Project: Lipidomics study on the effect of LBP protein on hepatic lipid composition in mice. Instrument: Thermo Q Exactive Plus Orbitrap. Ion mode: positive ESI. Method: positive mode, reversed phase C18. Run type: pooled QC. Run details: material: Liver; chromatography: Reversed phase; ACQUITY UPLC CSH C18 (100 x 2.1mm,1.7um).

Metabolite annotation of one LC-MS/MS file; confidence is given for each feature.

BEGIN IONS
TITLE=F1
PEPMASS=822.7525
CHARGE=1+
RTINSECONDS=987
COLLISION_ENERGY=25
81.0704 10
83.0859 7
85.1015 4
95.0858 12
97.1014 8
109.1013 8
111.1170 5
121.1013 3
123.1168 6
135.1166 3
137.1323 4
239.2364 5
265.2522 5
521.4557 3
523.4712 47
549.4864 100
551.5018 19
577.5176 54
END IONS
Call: Lipid: TG 48:1 (C51H96O6, [M+NH4]+).
Peak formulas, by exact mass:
  577.5176 = C37H69O4+
  549.4864 = C35H65O4+
  523.4712 = C33H63O4+
  265.2522 = C18H33O+
  239.2364 = C16H31O+
  123.1168 = C9H15+
  111.1170 = C8H15+
  109.1013 = C8H13+
  97.1014 = C7H13+
  95.0858 = C7H11+
  85.1015 = C6H13+
  83.0859 = C6H11+
  81.0704 = C6H9+

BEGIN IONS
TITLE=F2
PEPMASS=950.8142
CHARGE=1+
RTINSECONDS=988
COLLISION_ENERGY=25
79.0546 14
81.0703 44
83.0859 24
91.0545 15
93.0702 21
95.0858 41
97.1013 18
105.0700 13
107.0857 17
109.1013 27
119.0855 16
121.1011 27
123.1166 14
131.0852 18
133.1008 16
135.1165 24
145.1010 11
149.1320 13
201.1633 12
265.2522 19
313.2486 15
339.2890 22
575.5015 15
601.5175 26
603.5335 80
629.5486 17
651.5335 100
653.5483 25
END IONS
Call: [M+NH4]+ of TG 58:7, C61H104O6 (rule-based lipid annotation). Only the total of carbons and double bonds is known.
Peak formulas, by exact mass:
  651.5335 = C43H71O4+
  603.5335 = C39H71O4+
  601.5175 = C39H69O4+
  339.2890 = C21H39O3+
  265.2522 = C18H33O+
  201.1633 = C15H21+
  149.1320 = C11H17+
  145.1010 = C11H13+
  135.1165 = C10H15+
  133.1008 = C10H13+
  131.0852 = C10H11+
  123.1166 = C9H15+
  121.1011 = C9H13+
  119.0855 = C9H11+
  109.1013 = C8H13+
  107.0857 = C8H11+
  105.0700 = C8H9+
  97.1013 = C7H13+
  95.0858 = C7H11+
  93.0702 = C7H9+
  91.0545 = C7H7+
  83.0859 = C6H11+
  81.0703 = C6H9+
  79.0546 = C6H7+

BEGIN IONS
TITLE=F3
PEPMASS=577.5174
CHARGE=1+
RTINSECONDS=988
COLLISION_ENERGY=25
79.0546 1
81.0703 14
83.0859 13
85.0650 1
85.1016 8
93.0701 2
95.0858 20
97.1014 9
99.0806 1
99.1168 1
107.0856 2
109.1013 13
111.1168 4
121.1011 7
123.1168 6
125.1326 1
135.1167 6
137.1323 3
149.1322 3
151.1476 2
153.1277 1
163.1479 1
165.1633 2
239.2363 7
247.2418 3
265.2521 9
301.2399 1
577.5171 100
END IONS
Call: Ion formula C37H69O4+; adduct and structure open. Likely class: Glycerolipids.
Peak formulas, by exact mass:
  577.5171 = C37H69O4+ (precursor)
  265.2521 = C18H33O+
  247.2418 = C18H31+
  165.1633 = C12H21+
  163.1479 = C12H19+
  153.1277 = C10H17O+
  151.1476 = C11H19+
  149.1322 = C11H17+
  137.1323 = C10H17+
  135.1167 = C10H15+
  125.1326 = C9H17+
  123.1168 = C9H15+
  121.1011 = C9H13+
  111.1168 = C8H15+
  109.1013 = C8H13+
  107.0856 = C8H11+
  99.1168 = C7H15+
  97.1014 = C7H13+
  95.0858 = C7H11+
  93.0701 = C7H9+
  85.1016 = C6H13+
  83.0859 = C6H11+
  81.0703 = C6H9+
  79.0546 = C6H7+

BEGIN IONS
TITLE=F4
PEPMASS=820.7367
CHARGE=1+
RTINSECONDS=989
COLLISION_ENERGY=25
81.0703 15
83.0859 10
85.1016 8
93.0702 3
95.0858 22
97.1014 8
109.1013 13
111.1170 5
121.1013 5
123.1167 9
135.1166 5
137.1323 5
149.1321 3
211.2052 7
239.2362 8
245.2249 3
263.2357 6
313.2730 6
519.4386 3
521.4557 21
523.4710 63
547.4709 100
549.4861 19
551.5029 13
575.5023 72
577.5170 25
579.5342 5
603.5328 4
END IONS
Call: Level 3: TG 48:2 | C51H94O6 | [M+NH4]+.
Peak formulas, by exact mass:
  579.5342 = C37H71O4+
  575.5023 = C37H67O4+
  551.5029 = C35H67O4+
  547.4709 = C35H63O4+
  523.4710 = C33H63O4+
  521.4557 = C33H61O4+
  313.2730 = C19H37O3+
  211.2052 = C14H27O+
  137.1323 = C10H17+
  135.1166 = C10H15+
  123.1167 = C9H15+
  121.1013 = C9H13+
  111.1170 = C8H15+
  109.1013 = C8H13+
  97.1014 = C7H13+
  95.0858 = C7H11+
  85.1016 = C6H13+
  83.0859 = C6H11+
  81.0703 = C6H9+

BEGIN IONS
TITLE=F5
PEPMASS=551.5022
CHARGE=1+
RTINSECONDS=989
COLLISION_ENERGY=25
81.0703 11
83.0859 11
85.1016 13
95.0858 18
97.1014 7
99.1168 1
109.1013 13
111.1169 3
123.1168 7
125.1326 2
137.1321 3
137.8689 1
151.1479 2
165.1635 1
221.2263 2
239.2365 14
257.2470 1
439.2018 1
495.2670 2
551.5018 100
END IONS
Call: Ion formula C35H67O4+; adduct and structure open. Likely class: Glycerolipids.
Peak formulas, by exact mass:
  551.5018 = C35H67O4+ (precursor)
  239.2365 = C16H31O+
  221.2263 = C16H29+
  165.1635 = C12H21+
  151.1479 = C11H19+
  137.1321 = C10H17+
  125.1326 = C9H17+
  123.1168 = C9H15+
  111.1169 = C8H15+
  109.1013 = C8H13+
  99.1168 = C7H15+
  97.1014 = C7H13+
  95.0858 = C7H11+
  85.1016 = C6H13+
  83.0859 = C6H11+
  81.0703 = C6H9+

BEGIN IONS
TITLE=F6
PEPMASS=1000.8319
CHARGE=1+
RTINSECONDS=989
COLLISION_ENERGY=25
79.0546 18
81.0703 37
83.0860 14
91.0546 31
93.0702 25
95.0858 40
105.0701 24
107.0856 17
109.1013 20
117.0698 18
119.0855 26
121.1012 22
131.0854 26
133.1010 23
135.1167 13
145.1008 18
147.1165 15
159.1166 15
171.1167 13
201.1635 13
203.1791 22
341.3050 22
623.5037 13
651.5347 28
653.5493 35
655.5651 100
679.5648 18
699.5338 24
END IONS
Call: [M+NH4]+ of TG 62:10, C65H106O6 (rule-based lipid annotation).
Peak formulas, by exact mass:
  699.5338 = C47H71O4+
  679.5648 = C45H75O4+
  655.5651 = C43H75O4+
  653.5493 = C43H73O4+
  651.5347 = C43H71O4+
  623.5037 = C41H67O4+
  341.3050 = C21H41O3+
  203.1791 = C15H23+
  201.1635 = C15H21+
  171.1167 = C13H15+
  159.1166 = C12H15+
  147.1165 = C11H15+
  145.1008 = C11H13+
  135.1167 = C10H15+
  133.1010 = C10H13+
  131.0854 = C10H11+
  121.1012 = C9H13+
  119.0855 = C9H11+
  117.0698 = C9H9+
  109.1013 = C8H13+
  107.0856 = C8H11+
  105.0701 = C8H9+
  95.0858 = C7H11+
  93.0702 = C7H9+
  91.0546 = C7H7+
  83.0860 = C6H11+
  81.0703 = C6H9+
  79.0546 = C6H7+

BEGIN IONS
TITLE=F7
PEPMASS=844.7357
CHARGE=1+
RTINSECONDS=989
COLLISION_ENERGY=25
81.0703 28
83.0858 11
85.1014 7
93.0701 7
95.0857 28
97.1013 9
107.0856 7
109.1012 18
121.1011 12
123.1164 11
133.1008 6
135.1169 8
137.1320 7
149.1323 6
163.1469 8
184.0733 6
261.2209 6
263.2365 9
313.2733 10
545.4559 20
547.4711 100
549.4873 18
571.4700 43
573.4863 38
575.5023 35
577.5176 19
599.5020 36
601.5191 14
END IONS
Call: Likely formula C53H94O6 ([M+NH4]+, ion C53H98NO6+). Likely class: Glycerolipids.
Peak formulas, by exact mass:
  601.5191 = C39H69O4+
  599.5020 = C39H67O4+
  577.5176 = C37H69O4+
  575.5023 = C37H67O4+
  573.4863 = C37H65O4+
  549.4873 = C35H65O4+
  547.4711 = C35H63O4+
  545.4559 = C35H61O4+
  313.2733 = C19H37O3+
  263.2365 = C18H31O+
  261.2209 = C18H29O+
  149.1323 = C11H17+
  137.1320 = C10H17+
  135.1169 = C10H15+
  133.1008 = C10H13+
  123.1164 = C9H15+
  121.1011 = C9H13+
  109.1012 = C8H13+
  107.0856 = C8H11+
  97.1013 = C7H13+
  95.0857 = C7H11+
  93.0701 = C7H9+
  85.1014 = C6H13+
  83.0858 = C6H11+
  81.0703 = C6H9+

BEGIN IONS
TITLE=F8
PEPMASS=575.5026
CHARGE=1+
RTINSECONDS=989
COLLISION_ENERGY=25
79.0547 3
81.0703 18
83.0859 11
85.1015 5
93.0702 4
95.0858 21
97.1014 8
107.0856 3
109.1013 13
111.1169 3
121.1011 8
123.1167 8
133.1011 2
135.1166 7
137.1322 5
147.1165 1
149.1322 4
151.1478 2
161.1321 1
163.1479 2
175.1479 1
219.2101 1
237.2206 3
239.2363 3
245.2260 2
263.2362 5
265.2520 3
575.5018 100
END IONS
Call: Ion formula C37H67O4+; adduct and structure open. Likely class: Glycerolipids.
Peak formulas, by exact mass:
  575.5018 = C37H67O4+ (precursor)
  265.2520 = C18H33O+
  245.2260 = C18H29+
  239.2363 = C16H31O+
  237.2206 = C16H29O+
  175.1479 = C13H19+
  163.1479 = C12H19+
  161.1321 = C12H17+
  151.1478 = C11H19+
  149.1322 = C11H17+
  147.1165 = C11H15+
  137.1322 = C10H17+
  135.1166 = C10H15+
  133.1011 = C10H13+
  123.1167 = C9H15+
  121.1011 = C9H13+
  111.1169 = C8H15+
  109.1013 = C8H13+
  107.0856 = C8H11+
  97.1014 = C7H13+
  95.0858 = C7H11+
  93.0702 = C7H9+
  85.1015 = C6H13+
  83.0859 = C6H11+
  81.0703 = C6H9+
  79.0547 = C6H7+

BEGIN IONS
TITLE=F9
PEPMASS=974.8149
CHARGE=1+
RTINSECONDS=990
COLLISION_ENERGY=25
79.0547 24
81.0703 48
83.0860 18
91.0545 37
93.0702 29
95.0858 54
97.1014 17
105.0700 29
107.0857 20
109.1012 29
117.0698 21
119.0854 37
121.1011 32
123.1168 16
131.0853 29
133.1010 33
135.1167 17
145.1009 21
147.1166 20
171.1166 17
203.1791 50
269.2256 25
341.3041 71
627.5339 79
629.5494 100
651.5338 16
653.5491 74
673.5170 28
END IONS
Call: Lipid: TG 60:9 (C63H104O6, [M+NH4]+).
Peak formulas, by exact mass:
  653.5491 = C43H73O4+
  651.5338 = C43H71O4+
  629.5494 = C41H73O4+
  627.5339 = C41H71O4+
  341.3041 = C21H41O3+
  203.1791 = C15H23+
  171.1166 = C13H15+
  147.1166 = C11H15+
  145.1009 = C11H13+
  135.1167 = C10H15+
  133.1010 = C10H13+
  131.0853 = C10H11+
  123.1168 = C9H15+
  121.1011 = C9H13+
  119.0854 = C9H11+
  117.0698 = C9H9+
  109.1012 = C8H13+
  107.0857 = C8H11+
  105.0700 = C8H9+
  97.1014 = C7H13+
  95.0858 = C7H11+
  93.0702 = C7H9+
  91.0545 = C7H7+
  83.0860 = C6H11+
  81.0703 = C6H9+
  79.0547 = C6H7+

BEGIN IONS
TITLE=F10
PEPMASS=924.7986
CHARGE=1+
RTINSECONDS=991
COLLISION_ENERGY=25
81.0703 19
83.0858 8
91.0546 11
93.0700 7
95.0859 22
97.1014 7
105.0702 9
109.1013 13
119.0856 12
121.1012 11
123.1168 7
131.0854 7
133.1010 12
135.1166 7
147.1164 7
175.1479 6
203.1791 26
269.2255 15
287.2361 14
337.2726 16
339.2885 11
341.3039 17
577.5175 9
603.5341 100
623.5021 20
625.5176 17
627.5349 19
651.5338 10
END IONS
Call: Lipid: TG 56:6 (C59H102O6, [M+NH4]+).
Peak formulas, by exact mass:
  651.5338 = C43H71O4+
  627.5349 = C41H71O4+
  625.5176 = C41H69O4+
  623.5021 = C41H67O4+
  603.5341 = C39H71O4+
  577.5175 = C37H69O4+
  339.2885 = C21H39O3+
  203.1791 = C15H23+
  175.1479 = C13H19+
  147.1164 = C11H15+
  135.1166 = C10H15+
  133.1010 = C10H13+
  131.0854 = C10H11+
  123.1168 = C9H15+
  121.1012 = C9H13+
  119.0856 = C9H11+
  109.1013 = C8H13+
  105.0702 = C8H9+
  97.1014 = C7H13+
  95.0859 = C7H11+
  93.0700 = C7H9+
  91.0546 = C7H7+
  83.0858 = C6H11+
  81.0703 = C6H9+

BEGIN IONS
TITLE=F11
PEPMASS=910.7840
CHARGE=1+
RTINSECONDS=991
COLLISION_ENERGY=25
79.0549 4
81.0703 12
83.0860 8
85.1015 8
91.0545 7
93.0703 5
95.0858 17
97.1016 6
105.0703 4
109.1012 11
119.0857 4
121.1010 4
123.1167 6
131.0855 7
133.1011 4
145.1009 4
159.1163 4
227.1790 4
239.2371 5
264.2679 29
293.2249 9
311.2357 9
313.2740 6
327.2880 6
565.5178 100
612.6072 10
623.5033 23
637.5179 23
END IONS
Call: Ion formula C58H104NO6+; adduct and structure open. Likely class: Glycerolipids.
Peak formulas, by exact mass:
  637.5179 = C42H69O4+
  623.5033 = C41H67O4+
  612.6072 = C42H78NO+
  565.5178 = C36H69O4+
  313.2740 = C19H37O3+
  264.2679 = C18H34N+
  239.2371 = C16H31O+
  227.1790 = C17H23+
  159.1163 = C12H15+
  145.1009 = C11H13+
  133.1011 = C10H13+
  131.0855 = C10H11+
  123.1167 = C9H15+
  121.1010 = C9H13+
  119.0857 = C9H11+
  109.1012 = C8H13+
  105.0703 = C8H9+
  97.1016 = C7H13+
  95.0858 = C7H11+
  93.0703 = C7H9+
  91.0545 = C7H7+
  85.1015 = C6H13+
  83.0860 = C6H11+
  81.0703 = C6H9+
  79.0549 = C6H7+

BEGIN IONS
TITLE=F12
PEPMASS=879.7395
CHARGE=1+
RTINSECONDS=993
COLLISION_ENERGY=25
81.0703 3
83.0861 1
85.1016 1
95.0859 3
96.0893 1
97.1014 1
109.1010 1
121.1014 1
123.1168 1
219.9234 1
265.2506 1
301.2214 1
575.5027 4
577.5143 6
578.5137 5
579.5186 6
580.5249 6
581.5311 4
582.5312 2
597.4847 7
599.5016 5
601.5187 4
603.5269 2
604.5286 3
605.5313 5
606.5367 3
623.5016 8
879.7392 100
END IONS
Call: Likely formula C55H100O6 ([M+Na]+, ion C55H100NaO6+). Likely class: Glycerolipids.
Peak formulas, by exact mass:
  879.7392 = C55H100NaO6+ (precursor)
  623.5016 = C39H68NaO4+
  606.5367 = C40H71NaO2+•
  599.5016 = C37H68NaO4+
  597.4847 = C37H66NaO4+
  581.5311 = C40H69O2+
  580.5249 = C40H68O2+•
  265.2506 = C16H34NaO+
  123.1168 = C9H15+
  121.1014 = C9H13+
  109.1010 = C8H13+
  97.1014 = C7H13+
  95.0859 = C7H11+
  85.1016 = C6H13+
  83.0861 = C6H11+
  81.0703 = C6H9+

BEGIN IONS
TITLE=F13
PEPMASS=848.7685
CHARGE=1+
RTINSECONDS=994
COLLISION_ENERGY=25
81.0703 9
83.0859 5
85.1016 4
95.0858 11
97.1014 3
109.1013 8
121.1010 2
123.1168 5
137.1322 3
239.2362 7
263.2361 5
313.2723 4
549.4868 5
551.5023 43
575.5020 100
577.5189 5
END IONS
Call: Level 3: TG 50:2 | C53H98O6 | [M+NH4]+. Only the total of carbons and double bonds is known.
Peak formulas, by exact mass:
  577.5189 = C37H69O4+
  575.5020 = C37H67O4+
  551.5023 = C35H67O4+
  549.4868 = C35H65O4+
  123.1168 = C9H15+
  109.1013 = C8H13+
  95.0858 = C7H11+
  85.1016 = C6H13+
  83.0859 = C6H11+
  81.0703 = C6H9+

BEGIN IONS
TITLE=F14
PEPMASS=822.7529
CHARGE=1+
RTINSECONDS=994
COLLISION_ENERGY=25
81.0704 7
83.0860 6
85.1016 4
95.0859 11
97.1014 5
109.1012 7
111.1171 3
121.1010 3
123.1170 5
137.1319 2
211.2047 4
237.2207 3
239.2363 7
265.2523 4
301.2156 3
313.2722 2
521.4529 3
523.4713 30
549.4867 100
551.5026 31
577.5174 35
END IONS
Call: triacylglycerol; TG 48:1; C51H96O6; [M+NH4]+.
Peak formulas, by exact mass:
  551.5026 = C35H67O4+
  549.4867 = C35H65O4+
  523.4713 = C33H63O4+
  239.2363 = C16H31O+
  123.1170 = C9H15+
  109.1012 = C8H13+
  97.1014 = C7H13+
  95.0859 = C7H11+
  85.1016 = C6H13+
  83.0860 = C6H11+
  81.0704 = C6H9+

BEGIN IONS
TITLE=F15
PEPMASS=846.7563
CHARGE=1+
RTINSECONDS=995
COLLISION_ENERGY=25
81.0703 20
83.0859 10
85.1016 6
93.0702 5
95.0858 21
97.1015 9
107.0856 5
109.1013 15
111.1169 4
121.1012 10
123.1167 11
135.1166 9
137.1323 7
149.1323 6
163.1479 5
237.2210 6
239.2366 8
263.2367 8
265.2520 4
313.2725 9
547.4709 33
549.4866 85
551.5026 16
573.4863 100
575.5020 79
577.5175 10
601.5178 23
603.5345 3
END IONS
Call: Level 3: TG 50:3 | C53H96O6 | [M+NH4]+.
Peak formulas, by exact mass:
  601.5178 = C39H69O4+
  577.5175 = C37H69O4+
  575.5020 = C37H67O4+
  573.4863 = C37H65O4+
  551.5026 = C35H67O4+
  549.4866 = C35H65O4+
  547.4709 = C35H63O4+
  265.2520 = C18H33O+
  263.2367 = C18H31O+
  239.2366 = C16H31O+
  237.2210 = C16H29O+
  163.1479 = C12H19+
  149.1323 = C11H17+
  137.1323 = C10H17+
  135.1166 = C10H15+
  123.1167 = C9H15+
  121.1012 = C9H13+
  111.1169 = C8H15+
  109.1013 = C8H13+
  107.0856 = C8H11+
  97.1015 = C7H13+
  95.0858 = C7H11+
  93.0702 = C7H9+
  85.1016 = C6H13+
  83.0859 = C6H11+
  81.0703 = C6H9+

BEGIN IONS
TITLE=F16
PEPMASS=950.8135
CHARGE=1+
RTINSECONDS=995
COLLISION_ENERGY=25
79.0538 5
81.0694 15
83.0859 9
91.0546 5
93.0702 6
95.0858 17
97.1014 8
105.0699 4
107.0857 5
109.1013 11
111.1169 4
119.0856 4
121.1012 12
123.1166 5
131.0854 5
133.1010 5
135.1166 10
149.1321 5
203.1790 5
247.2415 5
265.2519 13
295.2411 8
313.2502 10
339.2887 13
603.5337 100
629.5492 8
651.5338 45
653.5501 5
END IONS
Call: [M+NH4]+ of TG 58:7, C61H104O6 (rule-based lipid annotation).
Peak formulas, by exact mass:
  653.5501 = C43H73O4+
  651.5338 = C43H71O4+
  629.5492 = C41H73O4+
  603.5337 = C39H71O4+
  339.2887 = C21H39O3+
  265.2519 = C18H33O+
  247.2415 = C18H31+
  203.1790 = C15H23+
  149.1321 = C11H17+
  135.1166 = C10H15+
  133.1010 = C10H13+
  131.0854 = C10H11+
  123.1166 = C9H15+
  121.1012 = C9H13+
  119.0856 = C9H11+
  111.1169 = C8H15+
  109.1013 = C8H13+
  107.0857 = C8H11+
  105.0699 = C8H9+
  97.1014 = C7H13+
  95.0858 = C7H11+
  93.0702 = C7H9+
  91.0546 = C7H7+
  83.0859 = C6H11+
  81.0694 = C6H9+
  79.0538 = C6H7+

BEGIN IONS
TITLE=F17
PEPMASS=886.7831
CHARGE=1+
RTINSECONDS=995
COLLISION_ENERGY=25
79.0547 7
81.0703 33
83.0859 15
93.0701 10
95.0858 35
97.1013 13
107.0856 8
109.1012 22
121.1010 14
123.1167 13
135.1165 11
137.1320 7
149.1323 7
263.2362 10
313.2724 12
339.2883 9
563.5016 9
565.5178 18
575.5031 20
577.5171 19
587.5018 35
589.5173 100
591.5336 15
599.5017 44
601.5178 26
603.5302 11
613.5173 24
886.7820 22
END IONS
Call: Level 3: TG 53:4 | C56H100O6 | [M+NH4]+.
Peak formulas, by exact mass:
  886.7820 = C56H104NO6+ (precursor)
  613.5173 = C40H69O4+
  601.5178 = C39H69O4+
  591.5336 = C38H71O4+
  587.5018 = C38H67O4+
  575.5031 = C37H67O4+
  565.5178 = C36H69O4+
  149.1323 = C11H17+
  137.1320 = C10H17+
  135.1165 = C10H15+
  123.1167 = C9H15+
  121.1010 = C9H13+
  109.1012 = C8H13+
  107.0856 = C8H11+
  97.1013 = C7H13+
  95.0858 = C7H11+
  93.0701 = C7H9+
  83.0859 = C6H11+
  81.0703 = C6H9+
  79.0547 = C6H7+

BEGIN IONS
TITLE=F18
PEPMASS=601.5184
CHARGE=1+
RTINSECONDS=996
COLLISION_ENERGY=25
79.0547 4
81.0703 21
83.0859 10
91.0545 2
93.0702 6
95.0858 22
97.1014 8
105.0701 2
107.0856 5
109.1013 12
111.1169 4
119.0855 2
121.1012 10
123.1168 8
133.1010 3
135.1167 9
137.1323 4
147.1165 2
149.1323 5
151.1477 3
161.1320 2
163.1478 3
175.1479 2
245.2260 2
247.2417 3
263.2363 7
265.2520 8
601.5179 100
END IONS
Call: Ion formula C39H69O4+; adduct and structure open. Likely class: Glycerolipids.
Peak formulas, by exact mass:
  601.5179 = C39H69O4+ (precursor)
  265.2520 = C18H33O+
  263.2363 = C18H31O+
  247.2417 = C18H31+
  245.2260 = C18H29+
  175.1479 = C13H19+
  163.1478 = C12H19+
  161.1320 = C12H17+
  151.1477 = C11H19+
  149.1323 = C11H17+
  147.1165 = C11H15+
  137.1323 = C10H17+
  135.1167 = C10H15+
  133.1010 = C10H13+
  123.1168 = C9H15+
  121.1012 = C9H13+
  119.0855 = C9H11+
  111.1169 = C8H15+
  109.1013 = C8H13+
  107.0856 = C8H11+
  105.0701 = C8H9+
  97.1014 = C7H13+
  95.0858 = C7H11+
  93.0702 = C7H9+
  91.0545 = C7H7+
  83.0859 = C6H11+
  81.0703 = C6H9+
  79.0547 = C6H7+

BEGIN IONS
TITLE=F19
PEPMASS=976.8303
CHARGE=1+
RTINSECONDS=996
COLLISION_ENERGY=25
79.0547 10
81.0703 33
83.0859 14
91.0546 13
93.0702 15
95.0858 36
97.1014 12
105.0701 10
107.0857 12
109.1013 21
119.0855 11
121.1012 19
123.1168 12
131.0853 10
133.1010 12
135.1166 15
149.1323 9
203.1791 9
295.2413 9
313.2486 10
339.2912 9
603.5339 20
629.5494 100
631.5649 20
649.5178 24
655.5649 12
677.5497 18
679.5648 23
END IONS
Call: [M+NH4]+ of TG 60:8, C63H106O6 (rule-based lipid annotation).
Peak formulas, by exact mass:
  679.5648 = C45H75O4+
  677.5497 = C45H73O4+
  655.5649 = C43H75O4+
  649.5178 = C43H69O4+
  631.5649 = C41H75O4+
  629.5494 = C41H73O4+
  603.5339 = C39H71O4+
  339.2912 = C21H39O3+
  295.2413 = C22H31+
  203.1791 = C15H23+
  149.1323 = C11H17+
  135.1166 = C10H15+
  133.1010 = C10H13+
  131.0853 = C10H11+
  123.1168 = C9H15+
  121.1012 = C9H13+
  119.0855 = C9H11+
  109.1013 = C8H13+
  107.0857 = C8H11+
  105.0701 = C8H9+
  97.1014 = C7H13+
  95.0858 = C7H11+
  93.0702 = C7H9+
  91.0546 = C7H7+
  83.0859 = C6H11+
  81.0703 = C6H9+
  79.0547 = C6H7+

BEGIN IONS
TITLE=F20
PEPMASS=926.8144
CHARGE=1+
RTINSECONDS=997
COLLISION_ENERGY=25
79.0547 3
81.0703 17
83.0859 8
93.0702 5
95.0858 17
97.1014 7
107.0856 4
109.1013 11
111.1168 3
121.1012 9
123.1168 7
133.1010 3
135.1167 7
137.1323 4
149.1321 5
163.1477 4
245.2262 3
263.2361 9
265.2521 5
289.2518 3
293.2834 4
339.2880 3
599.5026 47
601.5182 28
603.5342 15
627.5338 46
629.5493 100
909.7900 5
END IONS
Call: triacylglycerol; TG 56:5; C59H104O6; [M+NH4]+.
Peak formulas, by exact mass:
  909.7900 = C59H105O6+ (NH3 lost)
  629.5493 = C41H73O4+
  627.5338 = C41H71O4+
  603.5342 = C39H71O4+
  601.5182 = C39H69O4+
  599.5026 = C39H67O4+
  265.2521 = C18H33O+
  149.1321 = C11H17+
  135.1167 = C10H15+
  123.1168 = C9H15+
  121.1012 = C9H13+
  109.1013 = C8H13+
  107.0856 = C8H11+
  97.1014 = C7H13+
  95.0858 = C7H11+
  93.0702 = C7H9+
  83.0859 = C6H11+
  81.0703 = C6H9+

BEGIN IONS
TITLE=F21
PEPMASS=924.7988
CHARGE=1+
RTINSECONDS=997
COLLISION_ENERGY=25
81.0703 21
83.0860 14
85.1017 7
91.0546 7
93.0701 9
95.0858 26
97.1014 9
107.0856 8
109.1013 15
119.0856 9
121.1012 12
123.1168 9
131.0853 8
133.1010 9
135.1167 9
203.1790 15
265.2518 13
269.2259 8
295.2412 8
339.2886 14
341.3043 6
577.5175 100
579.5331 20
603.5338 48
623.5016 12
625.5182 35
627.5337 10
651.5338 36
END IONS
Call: triacylglycerol; TG 56:6; C59H102O6; [M+NH4]+.
Peak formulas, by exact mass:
  651.5338 = C43H71O4+
  627.5337 = C41H71O4+
  625.5182 = C41H69O4+
  603.5338 = C39H71O4+
  579.5331 = C37H71O4+
  577.5175 = C37H69O4+
  341.3043 = C21H41O3+
  339.2886 = C21H39O3+
  269.2259 = C20H29+
  203.1790 = C15H23+
  135.1167 = C10H15+
  133.1010 = C10H13+
  131.0853 = C10H11+
  123.1168 = C9H15+
  121.1012 = C9H13+
  119.0856 = C9H11+
  109.1013 = C8H13+
  107.0856 = C8H11+
  97.1014 = C7H13+
  95.0858 = C7H11+
  93.0701 = C7H9+
  91.0546 = C7H7+
  85.1017 = C6H13+
  83.0860 = C6H11+
  81.0703 = C6H9+

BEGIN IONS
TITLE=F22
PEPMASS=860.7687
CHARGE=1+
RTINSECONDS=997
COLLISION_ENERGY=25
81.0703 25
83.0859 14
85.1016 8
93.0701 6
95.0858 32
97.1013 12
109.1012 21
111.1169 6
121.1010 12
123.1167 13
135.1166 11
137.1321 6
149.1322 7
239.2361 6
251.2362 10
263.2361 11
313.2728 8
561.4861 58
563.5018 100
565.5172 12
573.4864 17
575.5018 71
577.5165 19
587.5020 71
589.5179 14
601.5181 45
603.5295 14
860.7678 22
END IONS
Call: Level 3: TG 51:3 | C54H98O6 | [M+NH4]+.
Peak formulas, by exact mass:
  860.7678 = C54H102NO6+ (precursor)
  601.5181 = C39H69O4+
  589.5179 = C38H69O4+
  587.5020 = C38H67O4+
  575.5018 = C37H67O4+
  573.4864 = C37H65O4+
  563.5018 = C36H67O4+
  149.1322 = C11H17+
  137.1321 = C10H17+
  135.1166 = C10H15+
  123.1167 = C9H15+
  121.1010 = C9H13+
  111.1169 = C8H15+
  109.1012 = C8H13+
  97.1013 = C7H13+
  95.0858 = C7H11+
  93.0701 = C7H9+
  85.1016 = C6H13+
  83.0859 = C6H11+
  81.0703 = C6H9+
